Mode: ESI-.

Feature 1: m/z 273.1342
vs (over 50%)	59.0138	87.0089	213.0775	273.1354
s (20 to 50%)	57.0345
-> The ion is C13H21O6-. RT 968 s. Collision energy 30.
Assigned peaks: 57.0345 C3H5O-; 59.0138 C2H3O2-; 87.0089 C3H3O3- loss of C10H18O3; 213.0775 C10H13O5- loss of C3H8O; 273.1354 C13H21O6- precursor

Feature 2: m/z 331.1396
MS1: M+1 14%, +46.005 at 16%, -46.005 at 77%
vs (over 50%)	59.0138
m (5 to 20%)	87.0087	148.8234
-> The ion is C15H23O8-. RT 969 s. Collision energy 30.
Assigned peaks: 59.0138 C2H3O2-; 87.0087 C3H3O3-

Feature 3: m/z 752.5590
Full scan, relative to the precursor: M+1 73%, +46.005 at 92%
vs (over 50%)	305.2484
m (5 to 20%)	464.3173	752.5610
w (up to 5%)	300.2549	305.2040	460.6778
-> C43H79NO7P-; most likely C43H80NO7P as [M-H]-. No structure assigned. Likely class: Glycerophospholipids. RT 969 s. Collision energy 30.
Assigned peaks: 305.2484 C20H33O2-; 752.5610 C43H79NO7P- precursor

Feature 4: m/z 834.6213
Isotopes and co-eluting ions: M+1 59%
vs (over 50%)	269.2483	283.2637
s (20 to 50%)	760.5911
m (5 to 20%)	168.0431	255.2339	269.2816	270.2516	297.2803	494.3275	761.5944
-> Lipid PC 35:0 (C43H86NO8P, [M+CH3COO]-); chains and positions are not fixed. RT 969 s. Collision energy 30.
Assigned peaks: 168.0431 C4H11NO4P-; 269.2483 C17H33O2-; 283.2637 C18H35O2-; 297.2803 C19H37O2-

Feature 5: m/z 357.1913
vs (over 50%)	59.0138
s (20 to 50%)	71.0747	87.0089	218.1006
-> The ion is C18H29O7-. RT 969 s. Collision energy 30.
Assigned peaks: 59.0138 C2H3O2-; 87.0089 C3H3O3-

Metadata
Sample origin: Caenorhabditis elegans
Acquired on: Thermo Orbitrap ID-X Tribrid
Run details: method: negative mode lipidomics, C18; medium: NGM plates with OP50, 51 mM NaCl; genotype: wild type; material: whole worms (day 1 adults); time: day 1 adult; sample source: C.Elegans tissue
Project: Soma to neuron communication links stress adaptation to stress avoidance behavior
